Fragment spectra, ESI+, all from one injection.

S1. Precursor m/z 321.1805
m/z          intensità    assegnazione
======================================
55.0547      9            C4H7+
83.0856      18           C6H11+
108.0808     53           C7H10N+
126.0914     42           C7H12NO+
134.0964     4            C9H12N+
136.0758     17           C8H10NO+
150.0914     78           C9H12NO+
168.1020     100          C9H14NO2+
169.1057     5
178.0863     61           C10H12NO2+
196.0969     26           C10H14NO3+
233.1651     6            C14H21N2O+ loss of C3H4O3
261.1594     5            C15H21N2O2+ loss of C2H4O2
275.1751     36           C16H23N2O2+ loss of CH2O2
285.1588     4
293.1853     8            C16H25N2O3+ loss of CO
303.1697     29           C17H23N2O3+ loss of H2O
321.1809     9            C17H25N2O4+ precursor
Result: C17H25N2O4+; most likely C17H24N2O4 as [M+H]+. No structure assigned. Elutes at 221 s.

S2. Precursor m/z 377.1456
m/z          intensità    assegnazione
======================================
57.0341      5            C3H5O+
69.0339      14           C4H5O+
70.0657      2
71.0128      2            C3H3O2+
71.0496      4            C4H7O+
99.0441      9            C5H7O2+
172.0870     4            C10H10N3+
216.0772     3            C11H10N3O2+
218.9526     2
226.0163     2
243.0877     99           C12H11N4O2+
377.1459     100          C17H21N4O6+ precursor
Result: Putatively Riboflavin (C17H20N4O6, [M+H]+): Cc1cc2nc3c(O)nc(=O)nc-3n(CC(O)C(O)C(O)CO)c2cc1C. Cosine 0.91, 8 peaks. Elutes at 150 s.

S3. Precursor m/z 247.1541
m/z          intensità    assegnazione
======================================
69.0701      4
81.0702      20           C6H9+
87.0444      4
93.0701      7            C7H9+
105.0702     13           C8H9+
119.0860     5            C9H11+
121.1013     6            C9H13+
123.1171     18           C9H15+
124.0870     54
131.0855     4
147.1169     68           C11H15+
148.1199     5
157.1015     7            C12H13+ loss of H10O5
165.1275     35           C11H17O+ loss of CH6O4
175.1119     16           C12H15O+ loss of H8O4
193.1226     7            C12H17O2+ loss of 3 H2O
224.9280     42
229.1436     100          C12H21O4+ loss of H2O
Result: The ion is C12H23O5+. Another ion of the same compound would help confirm this. Elutes at 204 s.

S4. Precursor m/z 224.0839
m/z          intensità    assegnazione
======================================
67.0546      6            C5H7+
113.9638     10
125.0153     74           C7H6Cl+ loss of C5H9NO
131.9743     3
141.9587     8
155.9748     6
159.9692     8
163.0309     9            C10H8Cl+ loss of C2H7NO
165.0103     4
177.9565     4
179.0623     54           C11H12Cl+ loss of CH3NO
180.0656     3
189.0466     7            C12H10Cl+ loss of H2O + NH3
200.9722     4
206.0732     7            C12H13ClN+ loss of H2O
207.0573     100          C12H12ClO+ loss of NH3
208.0605     7
224.0838     23           C12H15ClNO+ precursor
Result: The ion is C12H15ClNO+. Elutes at 145 s.

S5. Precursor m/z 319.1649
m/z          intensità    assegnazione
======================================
106.0651     2
124.0757     5            C7H10NO+
132.0808     2
135.0680     3
148.0757     99           C9H10NO+
149.0793     5
166.0863     100          C9H12NO2+
167.0897     5
176.0706     4
194.0812     56           C10H12NO3+
195.0846     3
231.1493     5            C14H19N2O+ loss of C3H4O3
259.1437     4
273.1594     25           C16H21N2O2+ loss of CH2O2
274.1627     3
291.1697     4
301.1540     13           C17H21N2O3+ loss of H2O
319.1648     3            C17H23N2O4+ precursor
Result: C17H23N2O4+; most likely C17H22N2O4 as [M+H]+. No structure assigned. Elutes at 211 s.

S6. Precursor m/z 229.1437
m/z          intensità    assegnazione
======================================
67.0546      7            C5H7+
81.0701      24           C6H9+
91.0542      12           C7H7+
97.0648      7            C6H9O+
105.0699     21           C8H9+
107.0856     8            C8H11+
119.0856     16           C9H11+
121.1013     13           C9H13+
123.1168     21           C9H15+
133.1011     7            C10H13+ loss of C2H8O4
147.1169     100          C11H15+ loss of CH6O4
148.1201     7
157.1013     18           C12H13+ loss of H8O4
165.1276     45           C11H17O+ loss of CH2O2 + H2O
175.1118     23           C12H15O+ loss of 3 H2O
193.1228     10           C12H17O2+ loss of 2 H2O
211.1328     6
229.1435     87           C12H21O4+ precursor
Result: [M+H]+ of FA 12:2;O2, C12H20O4; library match, given at the level the spectrum supports. Possibly an in-source product of S3. Elutes at 202 s.

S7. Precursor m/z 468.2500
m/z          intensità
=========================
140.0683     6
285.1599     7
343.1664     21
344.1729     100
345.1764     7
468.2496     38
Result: No annotation. Elutes at 215 s.

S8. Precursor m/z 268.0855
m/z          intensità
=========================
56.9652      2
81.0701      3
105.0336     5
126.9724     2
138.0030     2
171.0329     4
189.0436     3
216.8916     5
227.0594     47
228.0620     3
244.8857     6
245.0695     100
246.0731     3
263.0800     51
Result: No annotation. Elutes at 196 s.

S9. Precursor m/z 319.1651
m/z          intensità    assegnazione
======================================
124.0757     26           C7H10NO+
150.0918     23           C9H12NO+
162.0916     3            C10H12NO+
164.0709     4            C9H10NO2+
178.0865     21           C10H12NO2+
195.0890     23           C10H13NO3+•
196.0969     17           C10H14NO3+
246.1370     12           C14H18N2O2+•
247.1443     3            C14H19N2O2+ loss of C3H4O2
254.8457     4
257.1646     47           C16H21N2O+ loss of CH2O3
272.8546     4
274.1433     3            C16H20NO3+ loss of CH3NO
283.1442     13           C17H19N2O2+ loss of 2 H2O
291.1712     4            C16H23N2O3+ loss of CO
301.1541     60           C17H21N2O3+ loss of H2O
301.1866     3
319.1657     100          C17H23N2O4+ precursor
Result: The ion is C17H23N2O4+. Elutes at 186 s.

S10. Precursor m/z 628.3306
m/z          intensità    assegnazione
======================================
70.0654      96           C4H8N+
86.0969      4            C5H12N+
92.9538      4
127.0868     9            C6H11N2O+
132.1024     8            C6H14NO2+
147.9818     4
155.0819     48           C7H11N2O2+
186.1243     21           C8H16N3O2+
187.0714     9            C7H11N2O4+
190.9602     4
197.1301     5
233.1083     5            C16H13N2+
243.1340     21           C11H19N2O4+
284.1236     52           C12H18N3O5+
415.2195     100          C18H31N4O7+
416.2282     8
539.1682     5
566.9137     5
Result: C27H46N7O10+; most likely C27H45N7O10 as [M+H]+. No structure assigned. Likely class: Carboxylic acids and derivatives. Elutes at 154 s.

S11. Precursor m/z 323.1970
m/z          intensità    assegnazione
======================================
59.0495      15           C3H7O+
84.9599      3
95.0855      5            C7H11+
108.0807     65           C7H10N+
115.0751     3
120.0819     3
124.0755     3
138.0911     4
150.0911     3
156.1016     5            C8H14NO2+
166.0868     19           C9H12NO2+
168.1021     100          C9H14NO2+
169.1054     4
180.1021     55           C10H14NO2+
210.8536     3
218.1978     3
245.1648     4
305.1845     16
Result: Ion formula probably C17H27N2O4+. Elutes at 205 s.

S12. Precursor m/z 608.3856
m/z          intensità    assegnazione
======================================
87.0442      14           C4H7O2+
89.0598      100          C4H9O2+
131.0704     2
133.0859     61           C6H13O3+
177.1122     15           C8H17O4+
Result: Level 3: C26H54O14 | [M+NH4]+ | HO-PEG13-OH or isomer | OCCOCCOCCOCCOCCOCCOCCOCCOCCOCCOCCOCCOCCO. Elutes at 184 s.

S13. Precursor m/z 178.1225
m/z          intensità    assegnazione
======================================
55.9350      5
58.0656      21           C3H8N+
84.9378      2
88.0215      2
88.9685      4
91.0542      15           C7H7+ loss of C4H9NO
113.9637     4
114.9714     2
115.9792     4
119.0493     46           C8H7O+ loss of C3H9N
128.9507     17
131.9743     22
133.9899     1
146.9615     10
149.9852     9
155.9747     14
159.9692     1
178.1227     100          C11H16NO+ precursor
Result: The ion is C11H16NO+. Elutes at 219 s.
Possible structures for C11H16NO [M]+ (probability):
0.30 (2-formylphenyl)methyl-trimethylazanium, C[N+](C)(C)Cc1ccccc1C=O
0.27 (3-formylphenyl)methyl-trimethylazanium, C[N+](C)(C)Cc1cccc(C=O)c1
0.10 trimethyl(phenacyl)azanium, C[N+](C)(C)CC(=O)c1ccccc1
0.08 (4-formylphenyl)methyl-trimethylazanium, C[N+](C)(C)Cc1ccc(C=O)cc1
0.25 other

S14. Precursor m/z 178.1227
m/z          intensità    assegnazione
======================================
55.9349      7
58.0656      19           C3H8N+
72.9375      2
91.0543      14           C7H7+ loss of C4H9NO
113.9638     5
114.9712     4
115.9794     5
119.0492     51           C8H7O+ loss of C3H9N
128.9506     16
131.9745     30
135.9457     2
141.9589     4
146.9618     10
149.9849     9
155.9746     12
159.9692     5
161.0600     4
178.1228     100          C11H16NO+ precursor
Result: The ion is C11H16NO+. Elutes at 188 s.
Possible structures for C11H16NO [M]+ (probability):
0.30 (2-formylphenyl)methyl-trimethylazanium, C[N+](C)(C)Cc1ccccc1C=O
0.27 (3-formylphenyl)methyl-trimethylazanium, C[N+](C)(C)Cc1cccc(C=O)c1
0.10 trimethyl(phenacyl)azanium, C[N+](C)(C)CC(=O)c1ccccc1
0.08 (4-formylphenyl)methyl-trimethylazanium, C[N+](C)(C)Cc1ccc(C=O)cc1
0.25 other

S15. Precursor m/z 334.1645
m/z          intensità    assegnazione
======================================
105.0703     5            C8H9+
107.0492     41           C7H7O+
121.0641     4            C8H9O+
133.0652     52           C9H9O+
133.1011     4            C10H13+
145.0652     6            C10H9O+
147.1170     5            C11H15+
161.0595     8            C10H9O2+
187.0758     21           C12H11O2+
205.0857     17           C12H13O3+
236.1367     5
263.1068     19           C18H15O2+ loss of H9NO3
271.2070     6
281.1168     100          C18H17O3+ loss of 2 H2O + NH3
281.1458     6
282.1209     8
287.1989     4
316.1974     4
Result: C18H24NO5+; most likely C18H20O5 as [M+NH4]+. No structure assigned. Elutes at 197 s.

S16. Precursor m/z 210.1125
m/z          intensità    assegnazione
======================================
84.9599      6
86.0965      3
95.0856      6            C7H11+
96.0806      2
105.0335     5            C7H5O+
116.9665     3
122.0960     2
123.0800     7            C8H11O+ loss of C3H5NO2
124.0758     100          C7H10NO+ loss of C4H6O2
144.9609     9
149.0600     5            C9H9O2+ loss of C2H7NO
164.1071     24           C10H14NO+ loss of CH2O2
165.0911     7            C10H13O2+ loss of CH3NO
167.0937     2
168.1023     5            C9H14NO2+ loss of C2H2O
186.9651     3
192.1019     13           C11H14NO2+ loss of H2O
210.1126     37           C11H16NO3+ precursor
Result: C11H16NO3+; most likely C11H15NO3 as [M+H]+. No structure assigned. Elutes at 186 s.

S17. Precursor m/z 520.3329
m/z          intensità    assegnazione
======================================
70.0655      3
87.0442      10           C4H7O2+
89.0598      100          C4H9O2+
131.0705     4            C6H11O3+
133.0860     61           C6H13O3+
134.0898     3
177.1121     20           C8H17O4+
221.1386     3            C10H21O5+
447.3495     3
503.3069     5            C22H47O12+ loss of NH3
Result: Putatively undecaethylene glycol (C22H46O12, [M+NH4]+): OCCOCCOCCOCCOCCOCCOCCOCCOCCOCCOCCO. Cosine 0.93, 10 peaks. Elutes at 173 s.

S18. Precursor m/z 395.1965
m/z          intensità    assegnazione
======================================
120.0812     5            C8H10N+
124.0754     11           C7H10NO+
212.1070     5            C14H14NO+
226.1230     9            C15H16NO+
270.1126     3
271.1200     100          C16H17NO3+•
272.1273     68           C16H18NO3+
273.1322     5
395.1965     35           C23H27N2O4+ precursor
Result: Ion formula probably C23H27N2O4+. Elutes at 223 s.

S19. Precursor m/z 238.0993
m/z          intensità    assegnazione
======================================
67.0546      8            C5H7+
125.0154     88           C7H6Cl+ chlorobenzyl
126.0187     3
141.0101     2            C7H6ClO+ loss of C6H11N
151.0312     2            C9H8Cl+ loss of C4H9NO
152.0263     8            C8H7ClN+ loss of C5H10O
154.0783     2
163.0310     15           C10H8Cl+ loss of C3H9NO
165.0104     3            C9H6ClO+ loss of C4H11N
179.0623     61           C11H12Cl+ loss of C2H5NO
180.0658     3
189.0466     8            C12H10Cl+ loss of CH7NO
207.0573     59           C12H12ClO+ loss of CH5N
208.0607     4
220.0890     63           C13H15ClN+ loss of H2O
221.0923     5
238.0994     100          C13H17ClNO+ precursor
Result: C13H16ClNO, seen as [M+H]+. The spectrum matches Ketamine, CNC1(c2ccccc2Cl)CCCCC1=O (MSI level 2). Regioisomers cannot be ruled out by MS2. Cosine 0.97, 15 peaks. Elutes at 150 s.

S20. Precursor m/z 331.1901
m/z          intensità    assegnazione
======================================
105.0700     19           C8H9+
107.0855     14           C8H11+
131.0856     7            C10H11+
133.1017     7            C10H13+
145.1010     18           C11H13+
147.1169     8            C11H15+
149.0598     35           C9H9O2+
173.0961     13           C12H13O+
175.1118     18           C12H15O+
225.1640     18           C17H21+
249.1641     33           C19H21+ loss of CH6O4
267.1742     40           C19H23O+ loss of CH2O2 + H2O
271.1688     7            C18H23O2+ loss of C2H4O2
285.1849     14           C19H25O2+ loss of CH2O2
295.1676     8
313.1797     100          C20H25O3+ loss of H2O
314.1844     6
331.1941     24           C20H27O4+ precursor
Result: The ion is C20H27O4+. Elutes at 187 s.

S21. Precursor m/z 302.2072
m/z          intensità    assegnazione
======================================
75.0556      5            C2H7N2O+
84.9599      10
86.0966      100          C5H12N+
87.1002      2
132.1020     23           C6H14NO2+
143.1180     94           C7H15N2O+
144.1215     4
171.1127     25           C8H15N2O2+
180.1022     4
189.1243     4            C8H17N2O3+
237.9093     4
256.8836     6
Result: C14H28N3O4+; most likely C14H27N3O4 as [M+H]+. No structure assigned. Elutes at 159 s.
Possible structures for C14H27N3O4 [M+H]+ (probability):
0.17 Gly-Ile-Ile, CCC(C)C(NC(=O)C(NC(=O)CN)C(C)CC)C(=O)O
0.05 Gly-Leu-Ile, CCC(C)C(NC(=O)C(CC(C)C)NC(=O)CN)C(=O)O
0.04 Gly-Ile-Leu, CCC(C)C(NC(=O)CN)C(=O)NC(CC(C)C)C(=O)O
0.74 other

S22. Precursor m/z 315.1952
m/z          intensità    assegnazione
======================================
81.0703      6            C6H9+
105.0334     25           C7H5O+
107.0857     6            C8H11+
133.0650     5            C9H9O+
133.1012     5            C10H13+
145.1015     4            C11H13+
149.0598     100          C9H9O2+
149.0965     5            C10H13O+
150.0635     4
159.1171     12           C12H15+
175.1117     4
215.1797     25           C16H23+
232.9284     5
250.9035     4
251.1800     14           C19H23+ loss of CH2O2 + H2O
269.1898     18           C19H25O+ loss of CH2O2
297.1833     14
315.1960     17           C20H27O3+ precursor
Result: The ion is C20H27O3+. Elutes at 210 s.

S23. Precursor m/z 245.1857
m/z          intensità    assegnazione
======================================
55.0547      3
56.9653      3
70.0654      16           C4H8N+
72.0811      100          C4H10N+
73.0842      3
84.9599      4
86.0965      59           C5H12N+
96.9777      3
120.0805     16           C8H10N+
132.1024     4            C6H14NO2+
136.1608     3
146.1175     69           C7H16NO2+ loss of C5H9NO
176.9727     4
211.7594     3
245.1856     7            C12H25N2O3+ precursor
Result: C12H25N2O3+; most likely C12H24N2O3 as [M+H]+. No structure assigned. Elutes at 159 s.

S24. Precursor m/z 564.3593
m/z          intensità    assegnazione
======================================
87.0442      11           C4H7O2+
89.0598      100          C4H9O2+
131.0703     4            C6H11O3+
133.0860     63           C6H13O3+
177.1123     17           C8H17O4+
221.1385     3            C10H21O5+
447.3447     4
Result: dodecaethylene glycol, C24H50O13, [M+NH4]+, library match (level 2). SMILES OCCOCCOCCOCCOCCOCCOCCOCCOCCOCCOCCOCCO No standard was run, so an isomer is possible. Elutes at 179 s.

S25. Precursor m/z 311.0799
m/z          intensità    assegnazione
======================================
92.0494      24           C6H6N+
108.0444     37           C6H6NO+
110.0600     2            C6H8NO+
127.0500     3            C5H7N2O2+
154.0611     3            C6H8N3O2+
155.0690     5
156.0114     70           C6H6NO2S+
156.0768     80           C6H10N3O2+
157.0147     3
157.0807     3
173.0582     4
218.0231     13           C6H8N3O4S+ loss of C6H7N
230.0796     3
245.1031     20           C12H13N4O2+ loss of H2O2S
311.0801     100          C12H15N4O4S+ precursor
Result: Level 2: Sulfadimethoxine | C12H14N4O4S | [M+H]+ | COc1cc(NS(=O)(=O)c2ccc(N)cc2)nc(OC)n1 The spectrum does not separate it from Sulfadoxine (COc1ncnc(NS(=O)(=O)c2ccc(N)cc2)c1OC). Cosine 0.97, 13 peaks. Elutes at 218 s.

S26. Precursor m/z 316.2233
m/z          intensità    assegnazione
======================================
86.0965      100          C5H12N+
105.0335     10           C7H5O+
149.0600     42           C9H9O2+
150.0630     12
157.1336     96           C8H17N2O+
185.1283     37           C9H17N2O2+
270.9038     6
300.7676     6
Result: C15H30N3O4+; most likely C15H29N3O4 as [M+H]+. No structure assigned. Elutes at 165 s.

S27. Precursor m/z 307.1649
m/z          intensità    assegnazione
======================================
102.0374     3
124.0764     2
126.0912     6            C7H12NO+
136.0756     12           C8H10NO+
138.0914     30           C8H12NO+
152.0707     19           C8H10NO2+
164.0707     100          C9H10NO2+
165.0742     2
170.0813     5            C8H12NO3+
182.0815     25           C9H12NO3+
307.1636     5            C16H23N2O4+ precursor
Result: The ion is C16H23N2O4+. Elutes at 182 s.

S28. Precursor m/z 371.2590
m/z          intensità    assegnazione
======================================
93.0697      11           C7H9+
95.0857      20           C7H11+
107.0855     11           C8H11+
121.1012     18           C9H13+
123.0804     19           C8H11O+
145.1014     18           C11H13+
157.1013     29           C12H13+
159.1168     24           C12H15+
169.1011     10           C13H13+
197.1321     10           C15H17+
211.1482     22           C16H19+
299.1996     45           C20H27O2+ loss of C4H8O
300.2033     20
317.2127     21           C20H29O3+ loss of C4H6
318.2142     10
335.2372     34           C24H31O+ loss of 2 H2O
353.2483     100          C24H33O2+ loss of H2O
371.2588     80           C24H35O3+ precursor
Result: The ion is C24H35O3+. Elutes at 221 s.

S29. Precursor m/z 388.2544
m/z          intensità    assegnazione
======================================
86.0966      23
87.0437      6            C4H7O2+
89.0598      100          C4H9O2+
116.9634     6
126.0659     7
133.0861     72           C6H13O3+
140.0683     8
177.1125     12           C8H17O4+
258.9610     6
371.2271     8            C16H35O9+ loss of NH3
Result: The ion is C16H38NO9+. Elutes at 145 s.

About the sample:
Sample origin: Mus musculus
MS platform: Q Exactive
Preparation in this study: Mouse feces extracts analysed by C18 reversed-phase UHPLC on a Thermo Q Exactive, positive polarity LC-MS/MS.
Genotype: wild type
Medium: high-fat diet
Material: feces
Study: SEED - Fpr1
